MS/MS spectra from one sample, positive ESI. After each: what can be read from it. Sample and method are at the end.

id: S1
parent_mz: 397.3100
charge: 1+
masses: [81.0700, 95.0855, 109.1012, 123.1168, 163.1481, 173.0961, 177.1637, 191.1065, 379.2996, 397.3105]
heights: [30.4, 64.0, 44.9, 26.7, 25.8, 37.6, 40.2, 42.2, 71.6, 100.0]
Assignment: The ion is C27H41O2+. RT 5.5 min.
Peak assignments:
  m/z 397.3105 precursor
  m/z 379.2996 C27H39O+ (loss of H2O)
  m/z 191.1065 C12H15O2+
  m/z 177.1637 C13H21+
  m/z 173.0961 C12H13O+
  m/z 163.1481 C12H19+
  m/z 123.1168 C9H15+
  m/z 109.1012 C8H13+
  m/z 95.0855 C7H11+
  m/z 81.0700 C6H9+

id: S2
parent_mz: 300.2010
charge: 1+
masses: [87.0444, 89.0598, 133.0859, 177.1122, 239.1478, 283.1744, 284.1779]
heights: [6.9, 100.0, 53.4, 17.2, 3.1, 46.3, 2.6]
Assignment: [M+NH4]+ of C12H26O7: Hexaethylene glycol, OCCOCCOCCOCCOCCOCCO. RT 6.3 min.
Peak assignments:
  m/z 283.1744 C12H27O7+ (loss of NH3)
  m/z 133.0859 C6H13O3+ from *CCOCCOCCO
  m/z 89.0598 C4H9O2+ from *CCOCCO
  m/z 87.0444 C4H7O2+
Candidates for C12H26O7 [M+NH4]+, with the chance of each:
  Hexaethylene glycol, OCCOCCOCCOCCOCCOCCO 0.94
  something else 0.06

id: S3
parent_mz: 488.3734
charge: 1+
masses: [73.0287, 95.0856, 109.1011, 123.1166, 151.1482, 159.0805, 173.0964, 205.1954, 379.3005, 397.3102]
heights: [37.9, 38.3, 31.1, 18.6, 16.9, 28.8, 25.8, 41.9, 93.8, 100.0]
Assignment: The ion is C30H50NO4+. RT 5.7 min.
Peak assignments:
  m/z 397.3102 C27H41O2+ (loss of C3H9NO2)
  m/z 379.3005 C27H39O+
  m/z 205.1954 C15H25+
  m/z 173.0964 C12H13O+
  m/z 159.0805 C11H11O+
  m/z 151.1482 C11H19+
  m/z 123.1166 C9H15+
  m/z 109.1011 C8H13+
  m/z 95.0856 C7H11+
  m/z 73.0287 C3H5O2+

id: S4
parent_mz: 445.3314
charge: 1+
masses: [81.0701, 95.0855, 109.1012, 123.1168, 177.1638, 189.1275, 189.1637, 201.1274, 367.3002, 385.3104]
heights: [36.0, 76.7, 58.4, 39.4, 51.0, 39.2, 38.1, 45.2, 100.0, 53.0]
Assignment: The ion is C28H45O4+. RT 5.4 min.
Peak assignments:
  m/z 385.3104 C26H41O2+ (loss of C2H4O2)
  m/z 367.3002 C26H39O+ (loss of C2H6O3)
  m/z 201.1274 C14H17O+
  m/z 189.1637 C14H21+
  m/z 189.1275 C13H17O+
  m/z 177.1638 C13H21+
  m/z 123.1168 C9H15+
  m/z 109.1012 C8H13+
  m/z 95.0855 C7H11+
  m/z 81.0701 C6H9+

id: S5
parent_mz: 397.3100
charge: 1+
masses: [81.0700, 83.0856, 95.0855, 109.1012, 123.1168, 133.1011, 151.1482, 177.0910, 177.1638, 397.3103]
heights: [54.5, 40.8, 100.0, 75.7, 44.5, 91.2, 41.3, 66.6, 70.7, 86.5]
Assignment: The ion is C27H41O2+. RT 6.0 min.
Peak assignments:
  m/z 397.3103 precursor
  m/z 177.1638 C13H21+
  m/z 177.0910 C11H13O2+
  m/z 151.1482 C11H19+
  m/z 133.1011 C10H13+
  m/z 123.1168 C9H15+
  m/z 109.1012 C8H13+
  m/z 95.0855 C7H11+
  m/z 83.0856 C6H11+
  m/z 81.0700 C6H9+

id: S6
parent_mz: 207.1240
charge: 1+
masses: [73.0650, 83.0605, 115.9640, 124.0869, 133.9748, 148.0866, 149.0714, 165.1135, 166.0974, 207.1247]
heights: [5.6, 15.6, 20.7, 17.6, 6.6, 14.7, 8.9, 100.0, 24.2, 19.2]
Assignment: The ion is C10H15N4O+. RT 6.2 min.
Peak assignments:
  m/z 207.1247 precursor
  m/z 166.0974 C8H12N3O+ (loss of C2H3N)
  m/z 165.1135 C8H13N4+ (loss of C2H2O)
  m/z 149.0714 C8H9N2O+ (loss of C2H6N2)
  m/z 148.0866 C8H10N3+ (loss of C2H5NO)
  m/z 124.0869 C6H10N3+ (loss of C4H5NO)
  m/z 83.0605 C4H7N2+
  m/z 73.0650 C4H9O+

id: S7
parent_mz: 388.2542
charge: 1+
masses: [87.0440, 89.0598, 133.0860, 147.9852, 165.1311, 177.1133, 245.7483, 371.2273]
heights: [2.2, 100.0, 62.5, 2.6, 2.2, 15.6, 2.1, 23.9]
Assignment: [M+NH4]+ of C16H34O9: Octaethylene glycol, OCCOCCOCCOCCOCCOCCOCCOCCO. Likely class: Organooxygen compounds. RT 6.3 min.
Peak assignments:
  m/z 371.2273 C16H35O9+ (loss of NH3)
  m/z 133.0860 C6H13O3+ from *CCOCCOCCO
  m/z 89.0598 C4H9O2+ from *CCOCCO
Candidates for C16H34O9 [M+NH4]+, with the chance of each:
  Octaethylene glycol, OCCOCCOCCOCCOCCOCCOCCOCCO 0.90
  something else 0.10

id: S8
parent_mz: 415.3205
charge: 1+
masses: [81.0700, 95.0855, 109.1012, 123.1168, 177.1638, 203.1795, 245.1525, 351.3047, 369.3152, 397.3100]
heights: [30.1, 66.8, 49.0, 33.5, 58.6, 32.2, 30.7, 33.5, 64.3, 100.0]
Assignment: C27H43O3+; most likely C27H42O3 as [M+H]+. No structure assigned. RT 5.5 min.
Peak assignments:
  m/z 397.3100 C27H41O2+ (loss of H2O)
  m/z 369.3152 C26H41O+ (loss of CH2O2)
  m/z 351.3047 C26H39+ (loss of CH2O2 + H2O)
  m/z 245.1525 C16H21O2+
  m/z 203.1795 C15H23+
  m/z 177.1638 C13H21+
  m/z 123.1168 C9H15+
  m/z 109.1012 C8H13+
  m/z 95.0855 C7H11+
  m/z 81.0700 C6H9+
Candidates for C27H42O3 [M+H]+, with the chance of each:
  CCC1(C)CCCC2(C)C1CCC1(C)C2CC(O)C2(C)C3=C(CCC12)C(C)OC3=O 0.11
  7-Nor-Ergosterolide, C=C(CCC(C)C1CCC2C3=C(CCC21C)C1(C)CCC(O)CC1C(=O)O3)C(C)C 0.06
  CCC1(C)CCCC2(C)C1CCC1(C)C3CC(O)C4=C(C(=O)OC4C)C3(C)CCC21 0.04
  something else 0.79

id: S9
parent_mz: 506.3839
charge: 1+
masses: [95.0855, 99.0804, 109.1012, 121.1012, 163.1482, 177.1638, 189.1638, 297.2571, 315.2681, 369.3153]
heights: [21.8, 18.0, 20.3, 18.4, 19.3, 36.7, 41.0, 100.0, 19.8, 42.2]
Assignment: C30H52NO5+; most likely C30H48O5 as [M+NH4]+. No structure assigned. RT 5.9 min.
Peak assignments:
  m/z 369.3153 C26H41O+
  m/z 315.2681 C22H35O+
  m/z 297.2571 C22H33+
  m/z 189.1638 C14H21+
  m/z 177.1638 C13H21+
  m/z 163.1482 C12H19+
  m/z 121.1012 C9H13+
  m/z 109.1012 C8H13+
  m/z 99.0804 C6H11O+
  m/z 95.0855 C7H11+

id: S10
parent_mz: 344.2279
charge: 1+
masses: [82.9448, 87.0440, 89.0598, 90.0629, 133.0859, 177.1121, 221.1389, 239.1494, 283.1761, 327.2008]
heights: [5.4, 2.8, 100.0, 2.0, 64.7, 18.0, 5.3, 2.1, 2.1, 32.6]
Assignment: [M+NH4]+ of C14H30O8: heptaethylene glycol, OCCOCCOCCOCCOCCOCCOCCO. RT 6.1 min.
Peak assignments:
  m/z 327.2008 C14H31O8+ (loss of NH3)
  m/z 177.1121 C8H17O4+ from *CCOCCOCCOCCO
  m/z 133.0859 C6H13O3+ from *CCOCCOCCO
  m/z 89.0598 C4H9O2+ from *CCOCCO
Candidates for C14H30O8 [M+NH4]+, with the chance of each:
  heptaethylene glycol, OCCOCCOCCOCCOCCOCCOCCO 0.96
  something else 0.04

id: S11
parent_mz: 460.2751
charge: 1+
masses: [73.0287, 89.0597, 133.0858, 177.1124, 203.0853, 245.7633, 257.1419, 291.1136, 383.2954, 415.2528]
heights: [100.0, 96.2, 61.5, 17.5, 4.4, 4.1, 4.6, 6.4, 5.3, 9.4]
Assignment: C19H42NO11+; most likely C19H38O11 as [M+NH4]+. No structure assigned. Likely class: Carboxylic acids and derivatives. RT 6.1 min.
Peak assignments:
  m/z 415.2528 C18H39O10+ (loss of CH3NO)
  m/z 203.0853 C16H11+
  m/z 177.1124 C8H17O4+
  m/z 133.0858 C6H13O3+
  m/z 89.0597 C4H9O2+
  m/z 73.0287 C3H5O2+
Candidates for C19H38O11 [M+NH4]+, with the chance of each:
  O=COCCOCCOCCOCCOCCOCCOCCOCCOCCO (in silico) 0.21
  something else 0.79

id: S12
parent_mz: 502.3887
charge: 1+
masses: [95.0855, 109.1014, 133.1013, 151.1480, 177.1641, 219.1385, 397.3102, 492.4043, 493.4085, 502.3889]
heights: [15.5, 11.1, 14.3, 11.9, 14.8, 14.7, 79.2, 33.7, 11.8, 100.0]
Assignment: C31H52NO4+; most likely C31H48O4 as [M+NH4]+. No structure assigned. RT 6.0 min.
Peak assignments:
  m/z 502.3889 precursor
  m/z 397.3102 C27H41O2+
  m/z 219.1385 C14H19O2+
  m/z 177.1641 C13H21+
  m/z 151.1480 C11H19+
  m/z 133.1013 C10H13+
  m/z 109.1014 C8H13+
  m/z 95.0855 C7H11+
Candidates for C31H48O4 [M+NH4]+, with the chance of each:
  CCCC(=O)OC1CC2C3(C)CCCC(C)(CC)C3CCC2(C)C2CCC3=C(C(=O)OC3C)C12C (in silico) 0.12
  something else 0.88

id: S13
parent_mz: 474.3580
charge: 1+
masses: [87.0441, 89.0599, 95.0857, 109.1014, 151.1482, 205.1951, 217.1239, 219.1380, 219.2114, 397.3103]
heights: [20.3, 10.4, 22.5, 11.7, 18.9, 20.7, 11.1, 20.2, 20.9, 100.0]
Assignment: C29H48NO4+; most likely C29H44O4 as [M+NH4]+. No structure assigned. Likely class: Prenol lipids. RT 6.2 min.
Peak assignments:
  m/z 397.3103 C27H41O2+ (loss of C2H7NO2)
  m/z 219.2114 C16H27+
  m/z 219.1380 C14H19O2+
  m/z 205.1951 C15H25+
  m/z 151.1482 C11H19+
  m/z 109.1014 C8H13+
  m/z 95.0857 C7H11+
  m/z 87.0441 C4H7O2+
Candidates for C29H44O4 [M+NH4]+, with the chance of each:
  CCC1(C)CCCC2(C)C1CCC1(C)C2CC(OC(C)=O)C2(C)C3=C(CCC12)C(C)OC3=O 0.25
  something else 0.75

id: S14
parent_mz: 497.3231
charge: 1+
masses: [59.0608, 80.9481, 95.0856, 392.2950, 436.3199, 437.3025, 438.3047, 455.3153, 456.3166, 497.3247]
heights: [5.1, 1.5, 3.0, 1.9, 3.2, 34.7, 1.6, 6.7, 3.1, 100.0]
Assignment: C29H46NaO5+; most likely C29H46O5 as [M+Na]+. No structure assigned. RT 5.7 min.
Peak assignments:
  m/z 497.3247 precursor
  m/z 437.3025 C27H42NaO3+ (loss of C2H4O2)
  m/z 95.0856 C7H11+

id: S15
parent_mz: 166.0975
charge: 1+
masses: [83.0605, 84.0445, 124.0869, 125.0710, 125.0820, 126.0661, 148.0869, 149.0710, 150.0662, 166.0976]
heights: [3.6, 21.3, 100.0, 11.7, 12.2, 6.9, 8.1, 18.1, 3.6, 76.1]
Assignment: The ion is C8H12N3O+. RT 6.2 min.
Peak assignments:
  m/z 166.0976 precursor
  m/z 149.0710 C8H9N2O+ (loss of NH3)
  m/z 148.0869 C8H10N3+ (loss of H2O)
  m/z 126.0661 C5H8N3O+ (loss of C3H4)
  m/z 125.0710 C6H9N2O+ (loss of C2H3N)
  m/z 124.0869 C6H10N3+ (loss of C2H2O)
  m/z 84.0445 C4H6NO+ (loss of C4H6N2)

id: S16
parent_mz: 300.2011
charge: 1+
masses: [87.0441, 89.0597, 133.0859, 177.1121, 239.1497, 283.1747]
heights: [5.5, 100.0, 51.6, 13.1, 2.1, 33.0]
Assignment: [M+NH4]+ of C12H26O7: Hexaethylene glycol, OCCOCCOCCOCCOCCOCCO. Likely class: Organooxygen compounds. RT 5.9 min.
Peak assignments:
  m/z 283.1747 C12H27O7+ (loss of NH3)
  m/z 133.0859 C6H13O3+ from *CCOCCOCCO
  m/z 89.0597 C4H9O2+ from *CCOCCO
  m/z 87.0441 C4H7O2+
Candidates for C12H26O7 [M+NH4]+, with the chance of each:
  Hexaethylene glycol, OCCOCCOCCOCCOCCOCCO 0.94
  something else 0.06

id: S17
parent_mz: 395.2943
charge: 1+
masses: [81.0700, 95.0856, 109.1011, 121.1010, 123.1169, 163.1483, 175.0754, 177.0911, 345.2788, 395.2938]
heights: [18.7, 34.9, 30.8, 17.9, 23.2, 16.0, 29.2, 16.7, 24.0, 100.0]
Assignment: The ion is C27H39O2+. Possibly formed in the source. RT 5.6 min.
Peak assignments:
  m/z 395.2938 precursor
  m/z 345.2788 C23H37O2+ (loss of C4H2)
  m/z 177.0911 C11H13O2+
  m/z 175.0754 C11H11O2+
  m/z 163.1483 C12H19+
  m/z 123.1169 C9H15+
  m/z 121.1010 C9H13+
  m/z 109.1011 C8H13+
  m/z 95.0856 C7H11+
  m/z 81.0700 C6H9+

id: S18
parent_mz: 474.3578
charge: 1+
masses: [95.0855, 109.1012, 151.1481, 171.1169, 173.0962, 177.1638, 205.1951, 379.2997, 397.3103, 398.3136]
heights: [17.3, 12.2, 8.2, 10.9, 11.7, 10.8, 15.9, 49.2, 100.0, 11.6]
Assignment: C29H48NO4+; most likely C29H44O4 as [M+NH4]+. No structure assigned. RT 5.6 min.
Peak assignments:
  m/z 397.3103 C27H41O2+ (loss of C2H7NO2)
  m/z 379.2997 C27H39O+ (loss of C2H9NO3)
  m/z 205.1951 C15H25+
  m/z 177.1638 C13H21+
  m/z 173.0962 C12H13O+
  m/z 171.1169 C13H15+
  m/z 151.1481 C11H19+
  m/z 109.1012 C8H13+
  m/z 95.0855 C7H11+
Candidates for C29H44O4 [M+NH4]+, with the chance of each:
  CCC1(C)CCCC2(C)C1CCC1(C)C2CC(OC(C)=O)C23CC(O)C2C(C(C)=O)=CCC13 0.11
  something else 0.89

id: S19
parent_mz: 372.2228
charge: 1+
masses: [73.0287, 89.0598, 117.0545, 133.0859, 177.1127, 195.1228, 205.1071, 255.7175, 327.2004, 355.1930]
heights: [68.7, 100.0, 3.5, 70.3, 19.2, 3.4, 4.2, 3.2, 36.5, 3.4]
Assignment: C15H34NO9+; most likely C15H30O9 as [M+NH4]+. No structure assigned. Likely class: Carboxylic acids and derivatives. RT 6.1 min.
Peak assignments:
  m/z 327.2004 C14H31O8+ (loss of CH3NO)
  m/z 177.1127 C8H17O4+
  m/z 133.0859 C6H13O3+
  m/z 89.0598 C4H9O2+
  m/z 73.0287 C3H5O2+
Candidates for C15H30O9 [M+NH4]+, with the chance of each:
  O=COCCOCCOCCOCCOCCOCCOCCO (in silico) 0.22
  O=C(O)CCOCCOCCOCCOCCOCCOCCO 0.05
  something else 0.73

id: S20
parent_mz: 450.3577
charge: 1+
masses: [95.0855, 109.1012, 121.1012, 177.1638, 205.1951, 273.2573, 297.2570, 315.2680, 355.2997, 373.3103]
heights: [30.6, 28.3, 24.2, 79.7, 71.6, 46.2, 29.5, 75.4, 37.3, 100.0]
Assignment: The ion is C27H48NO4+. RT 5.7 min.
Peak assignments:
  m/z 373.3103 C25H41O2+ (loss of C2H7NO2)
  m/z 355.2997 C25H39O+ (loss of C2H9NO3)
  m/z 315.2680 C22H35O+
  m/z 273.2573 C20H33+
  m/z 205.1951 C15H25+
  m/z 177.1638 C13H21+
  m/z 121.1012 C9H13+
  m/z 109.1012 C8H13+
  m/z 95.0855 C7H11+

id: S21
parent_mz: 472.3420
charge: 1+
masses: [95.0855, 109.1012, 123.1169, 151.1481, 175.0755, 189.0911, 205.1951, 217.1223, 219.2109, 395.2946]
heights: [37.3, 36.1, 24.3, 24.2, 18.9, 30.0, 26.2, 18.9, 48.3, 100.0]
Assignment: C29H46NO4+; most likely C29H42O4 as [M+NH4]+. No structure assigned. RT 6.0 min.
Peak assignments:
  m/z 395.2946 C27H39O2+ (loss of C2H7NO2)
  m/z 219.2109 C16H27+
  m/z 217.1223 C14H17O2+
  m/z 205.1951 C15H25+
  m/z 189.0911 C12H13O2+
  m/z 175.0755 C11H11O2+
  m/z 151.1481 C11H19+
  m/z 123.1169 C9H15+
  m/z 109.1012 C8H13+
  m/z 95.0855 C7H11+

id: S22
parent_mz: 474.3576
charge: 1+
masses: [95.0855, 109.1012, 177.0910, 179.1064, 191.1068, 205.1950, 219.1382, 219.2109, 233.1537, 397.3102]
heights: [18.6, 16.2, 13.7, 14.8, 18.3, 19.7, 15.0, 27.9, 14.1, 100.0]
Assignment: The ion is C29H48NO4+. Likely class: Prenol lipids. RT 5.9 min.
Peak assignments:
  m/z 397.3102 C27H41O2+ (loss of C2H7NO2)
  m/z 233.1537 C15H21O2+
  m/z 219.2109 C16H27+
  m/z 219.1382 C14H19O2+
  m/z 205.1950 C15H25+
  m/z 191.1068 C12H15O2+
  m/z 179.1064 C11H15O2+
  m/z 177.0910 C11H13O2+
  m/z 109.1012 C8H13+
  m/z 95.0855 C7H11+

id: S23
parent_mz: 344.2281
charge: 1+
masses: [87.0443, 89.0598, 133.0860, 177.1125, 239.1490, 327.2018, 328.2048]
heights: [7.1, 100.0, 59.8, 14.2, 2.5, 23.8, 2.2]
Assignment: [M+NH4]+ of C14H30O8: heptaethylene glycol, OCCOCCOCCOCCOCCOCCOCCO. Likely class: Organooxygen compounds. RT 6.3 min.
Peak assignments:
  m/z 327.2018 C14H31O8+ (loss of NH3)
  m/z 177.1125 C8H17O4+ from *CCOCCOCCOCCO
  m/z 133.0860 C6H13O3+ from *CCOCCOCCO
  m/z 89.0598 C4H9O2+ from *CCOCCO
  m/z 87.0443 C4H7O2+
Candidates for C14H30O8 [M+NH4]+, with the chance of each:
  heptaethylene glycol, OCCOCCOCCOCCOCCOCCOCCO 0.96
  something else 0.04

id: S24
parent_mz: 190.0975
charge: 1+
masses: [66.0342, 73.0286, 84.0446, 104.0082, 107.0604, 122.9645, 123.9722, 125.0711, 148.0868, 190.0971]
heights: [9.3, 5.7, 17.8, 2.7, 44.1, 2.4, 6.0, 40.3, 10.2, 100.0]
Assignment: C10H12N3O+; most likely C10H11N3O as [M+H]+. No structure assigned. RT 6.2 min.
Peak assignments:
  m/z 190.0971 precursor
  m/z 148.0868 C8H10N3+ (loss of C2H2O)
  m/z 125.0711 C6H9N2O+ (loss of C4H3N)
  m/z 107.0604 C6H7N2+ (loss of C4H5NO)
  m/z 84.0446 C4H6NO+
  m/z 66.0342 C4H4N+
Candidates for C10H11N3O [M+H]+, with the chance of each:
  Cc1cc(C)n2c(=O)cc(C)nc2n1 (in silico) 0.20
  something else 0.80

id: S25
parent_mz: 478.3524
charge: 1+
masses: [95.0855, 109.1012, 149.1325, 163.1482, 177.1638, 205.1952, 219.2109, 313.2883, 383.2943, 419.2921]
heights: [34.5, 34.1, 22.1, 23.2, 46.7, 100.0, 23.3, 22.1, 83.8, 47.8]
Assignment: C28H48NO5+; most likely C28H44O5 as [M+NH4]+. No structure assigned. RT 5.5 min.
Peak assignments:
  m/z 383.2943 C26H39O2+ (loss of C2H9NO3)
  m/z 313.2883 C23H37+
  m/z 219.2109 C16H27+
  m/z 205.1952 C15H25+
  m/z 177.1638 C13H21+
  m/z 163.1482 C12H19+
  m/z 149.1325 C11H17+
  m/z 109.1012 C8H13+
  m/z 95.0855 C7H11+

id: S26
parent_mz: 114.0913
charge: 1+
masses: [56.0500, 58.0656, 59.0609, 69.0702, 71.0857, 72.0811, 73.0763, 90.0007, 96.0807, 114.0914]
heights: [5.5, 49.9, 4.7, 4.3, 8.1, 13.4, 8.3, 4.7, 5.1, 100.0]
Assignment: The ion is C6H12NO+. RT 6.2 min.
Peak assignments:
  m/z 114.0914 precursor
  m/z 96.0807 C6H10N+ (loss of H2O)
  m/z 72.0811 C4H10N+ (loss of C2H2O)
  m/z 71.0857 C5H11+ (loss of HNCO)
  m/z 69.0702 C5H9+ (loss of CH3NO)
  m/z 58.0656 C3H8N+ (loss of C3H4O)
  m/z 56.0500 C3H6N+ (loss of C3H6O)

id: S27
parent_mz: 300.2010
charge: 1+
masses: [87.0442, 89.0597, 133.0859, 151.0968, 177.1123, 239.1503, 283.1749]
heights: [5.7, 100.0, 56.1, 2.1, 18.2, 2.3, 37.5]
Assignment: [M+NH4]+ of C12H26O7: Hexaethylene glycol, OCCOCCOCCOCCOCCOCCO. Likely class: Organooxygen compounds. RT 6.1 min.
Peak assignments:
  m/z 283.1749 C12H27O7+ (loss of NH3)
  m/z 133.0859 C6H13O3+ from *CCOCCOCCO
  m/z 89.0597 C4H9O2+ from *CCOCCO
  m/z 87.0442 C4H7O2+
Candidates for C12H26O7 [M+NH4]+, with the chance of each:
  Hexaethylene glycol, OCCOCCOCCOCCOCCOCCO 0.94
  something else 0.06

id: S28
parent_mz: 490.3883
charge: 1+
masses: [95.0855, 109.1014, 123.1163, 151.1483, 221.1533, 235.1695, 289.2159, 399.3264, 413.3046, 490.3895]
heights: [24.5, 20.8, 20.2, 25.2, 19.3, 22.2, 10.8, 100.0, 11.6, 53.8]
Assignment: C30H52NO4+; most likely C30H48O4 as [M+NH4]+. No structure assigned. RT 6.0 min.
Peak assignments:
  m/z 490.3895 precursor
  m/z 413.3046 C27H41O3+ (loss of C3H11NO)
  m/z 399.3264 C27H43O2+ (loss of C3H9NO2)
  m/z 289.2159 C19H29O2+
  m/z 235.1695 C15H23O2+
  m/z 221.1533 C14H21O2+
  m/z 151.1483 C11H19+
  m/z 123.1163 C9H15+
  m/z 109.1014 C8H13+
  m/z 95.0855 C7H11+
Candidates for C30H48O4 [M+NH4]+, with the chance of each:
  CCC(=O)OC1CC2C3(C)CCCC(C)(CC)C3CCC2(C)C2CCC3C(C)OC(=O)C3C12C (in silico) 0.12
  something else 0.88

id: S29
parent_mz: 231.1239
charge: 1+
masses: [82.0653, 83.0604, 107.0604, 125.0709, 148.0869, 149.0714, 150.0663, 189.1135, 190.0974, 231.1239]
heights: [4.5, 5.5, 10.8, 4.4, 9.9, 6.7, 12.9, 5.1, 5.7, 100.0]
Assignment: The ion is C12H15N4O+. RT 6.1 min.
Peak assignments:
  m/z 231.1239 precursor
  m/z 190.0974 C10H12N3O+ (loss of C2H3N)
  m/z 189.1135 C10H13N4+ (loss of C2H2O)
  m/z 150.0663 C7H8N3O+ (loss of C5H7N)
  m/z 149.0714 C8H9N2O+ (loss of C4H6N2)
  m/z 148.0869 C8H10N3+ (loss of C4H5NO)
  m/z 125.0709 C6H9N2O+
  m/z 107.0604 C6H7N2+
  m/z 83.0604 C4H7N2+
  m/z 82.0653 C5H8N+

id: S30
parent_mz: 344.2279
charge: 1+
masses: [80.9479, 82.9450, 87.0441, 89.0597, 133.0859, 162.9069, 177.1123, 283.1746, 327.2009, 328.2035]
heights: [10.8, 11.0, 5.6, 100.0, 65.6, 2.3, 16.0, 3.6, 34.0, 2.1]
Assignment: [M+NH4]+ of C14H30O8: heptaethylene glycol, OCCOCCOCCOCCOCCOCCOCCO. Likely class: Organooxygen compounds. RT 5.9 min.
Peak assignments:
  m/z 327.2009 C14H31O8+ (loss of NH3)
  m/z 177.1123 C8H17O4+ from *CCOCCOCCOCCO
  m/z 133.0859 C6H13O3+ from *CCOCCOCCO
  m/z 89.0597 C4H9O2+ from *CCOCCO
  m/z 87.0441 C4H7O2+
Candidates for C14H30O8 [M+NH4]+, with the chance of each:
  heptaethylene glycol, OCCOCCOCCOCCOCCOCCOCCO 0.96
  something else 0.04

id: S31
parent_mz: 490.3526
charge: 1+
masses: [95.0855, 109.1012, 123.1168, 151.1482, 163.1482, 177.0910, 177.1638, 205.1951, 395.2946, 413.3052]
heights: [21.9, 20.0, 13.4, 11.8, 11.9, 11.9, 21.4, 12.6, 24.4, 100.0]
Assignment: C29H48NO5+; most likely C29H44O5 as [M+NH4]+. No structure assigned. Likely class: Prenol lipids. RT 5.4 min.
Peak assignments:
  m/z 413.3052 C27H41O3+ (loss of C2H7NO2)
  m/z 395.2946 C27H39O2+ (loss of C2H9NO3)
  m/z 205.1951 C15H25+
  m/z 177.1638 C13H21+
  m/z 177.0910 C11H13O2+
  m/z 163.1482 C12H19+
  m/z 151.1482 C11H19+
  m/z 123.1168 C9H15+
  m/z 109.1012 C8H13+
  m/z 95.0855 C7H11+

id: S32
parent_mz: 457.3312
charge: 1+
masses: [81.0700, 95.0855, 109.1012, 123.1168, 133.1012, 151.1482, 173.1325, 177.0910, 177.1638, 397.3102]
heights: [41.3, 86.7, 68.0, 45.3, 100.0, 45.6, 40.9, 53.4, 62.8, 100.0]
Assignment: The ion is C29H45O4+. Likely class: Prenol lipids. RT 6.0 min.
Peak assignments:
  m/z 397.3102 C27H41O2+ (loss of C2H4O2)
  m/z 177.1638 C13H21+
  m/z 177.0910 C11H13O2+
  m/z 173.1325 C13H17+
  m/z 151.1482 C11H19+
  m/z 133.1012 C10H13+
  m/z 123.1168 C9H15+
  m/z 109.1012 C8H13+
  m/z 95.0855 C7H11+
  m/z 81.0700 C6H9+

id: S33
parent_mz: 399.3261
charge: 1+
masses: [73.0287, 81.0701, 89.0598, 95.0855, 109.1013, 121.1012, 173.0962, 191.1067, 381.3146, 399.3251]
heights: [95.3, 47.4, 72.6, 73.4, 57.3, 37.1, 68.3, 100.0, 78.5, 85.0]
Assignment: The ion is C27H43O2+. Likely class: Steroids and steroid derivatives. RT 5.7 min.
Peak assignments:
  m/z 399.3251 precursor
  m/z 381.3146 C27H41O+ (loss of H2O)
  m/z 191.1067 C12H15O2+
  m/z 173.0962 C12H13O+
  m/z 121.1012 C9H13+
  m/z 109.1013 C8H13+
  m/z 95.0855 C7H11+
  m/z 81.0701 C6H9+
  m/z 73.0287 C3H5O2+

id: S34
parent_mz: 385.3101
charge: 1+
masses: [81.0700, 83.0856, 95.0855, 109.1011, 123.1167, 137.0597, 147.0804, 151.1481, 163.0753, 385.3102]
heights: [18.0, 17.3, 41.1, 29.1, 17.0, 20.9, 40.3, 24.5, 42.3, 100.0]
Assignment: The ion is C26H41O2+. Possibly formed in the source. RT 5.8 min.
Peak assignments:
  m/z 385.3102 precursor
  m/z 163.0753 C10H11O2+
  m/z 151.1481 C11H19+
  m/z 147.0804 C10H11O+
  m/z 137.0597 C8H9O2+
  m/z 123.1167 C9H15+
  m/z 109.1011 C8H13+
  m/z 95.0855 C7H11+
  m/z 83.0856 C6H11+
  m/z 81.0700 C6H9+

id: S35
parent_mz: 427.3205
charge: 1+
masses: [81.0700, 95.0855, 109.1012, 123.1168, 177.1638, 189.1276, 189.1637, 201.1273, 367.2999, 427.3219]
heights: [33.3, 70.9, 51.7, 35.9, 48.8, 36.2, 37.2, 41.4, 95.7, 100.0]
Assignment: The ion is C28H43O3+. RT 5.5 min.
Peak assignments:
  m/z 427.3219 precursor
  m/z 367.2999 C26H39O+ (loss of C2H4O2)
  m/z 201.1273 C14H17O+
  m/z 189.1637 C14H21+
  m/z 189.1276 C13H17O+
  m/z 177.1638 C13H21+
  m/z 123.1168 C9H15+
  m/z 109.1012 C8H13+
  m/z 95.0855 C7H11+
  m/z 81.0700 C6H9+

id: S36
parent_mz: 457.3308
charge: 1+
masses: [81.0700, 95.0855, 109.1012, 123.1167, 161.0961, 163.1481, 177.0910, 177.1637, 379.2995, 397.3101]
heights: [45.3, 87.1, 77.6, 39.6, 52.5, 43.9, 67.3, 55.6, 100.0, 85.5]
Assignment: The ion is C29H45O4+. Likely class: Prenol lipids. RT 5.5 min.
Peak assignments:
  m/z 397.3101 C27H41O2+ (loss of C2H4O2)
  m/z 379.2995 C27H39O+ (loss of C2H6O3)
  m/z 177.1637 C13H21+
  m/z 177.0910 C11H13O2+
  m/z 163.1481 C12H19+
  m/z 161.0961 C11H13O+
  m/z 123.1167 C9H15+
  m/z 109.1012 C8H13+
  m/z 95.0855 C7H11+
  m/z 81.0700 C6H9+
Candidates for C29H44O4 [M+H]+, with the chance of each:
  CCC1(C)CCCC2(C)C1CCC1(C)C2CC(OC(C)=O)C23CC(O)C2C(C(C)=O)=CCC13 0.10
  something else 0.90

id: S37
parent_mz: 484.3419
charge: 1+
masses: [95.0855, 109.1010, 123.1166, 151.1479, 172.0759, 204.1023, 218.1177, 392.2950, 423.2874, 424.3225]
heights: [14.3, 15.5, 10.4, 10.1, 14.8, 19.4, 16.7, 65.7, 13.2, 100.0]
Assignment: C30H46NO4+; most likely C30H45NO4 as [M+H]+. No structure assigned. RT 5.7 min.
Peak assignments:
  m/z 424.3225 C28H42NO2+ (loss of C2H4O2)
  m/z 423.2874 C28H39O3+ (loss of C2H7NO)
  m/z 392.2950 C27H38NO+ (loss of C3H8O3)
  m/z 218.1177 C13H16NO2+
  m/z 204.1023 C12H14NO2+
  m/z 172.0759 C11H10NO+
  m/z 151.1479 C11H19+
  m/z 123.1166 C9H15+
  m/z 109.1010 C8H13+
  m/z 95.0855 C7H11+

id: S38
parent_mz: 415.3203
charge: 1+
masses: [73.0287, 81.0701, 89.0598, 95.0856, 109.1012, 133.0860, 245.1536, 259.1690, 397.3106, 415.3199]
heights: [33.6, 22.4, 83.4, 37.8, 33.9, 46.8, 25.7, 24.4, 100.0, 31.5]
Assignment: The ion is C27H43O3+. RT 5.7 min.
Peak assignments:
  m/z 415.3199 precursor
  m/z 397.3106 C27H41O2+ (loss of H2O)
  m/z 259.1690 C17H23O2+
  m/z 245.1536 C16H21O2+
  m/z 109.1012 C8H13+
  m/z 95.0856 C7H11+
  m/z 81.0701 C6H9+
  m/z 73.0287 C3H5O2+

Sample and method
Source given for the study: environmental samples
Acquired on: Q Exactive
Preparation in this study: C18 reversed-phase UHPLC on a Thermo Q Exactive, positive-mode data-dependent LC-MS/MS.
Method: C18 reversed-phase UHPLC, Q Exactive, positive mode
Dataset: EMP 500 Metabolomics
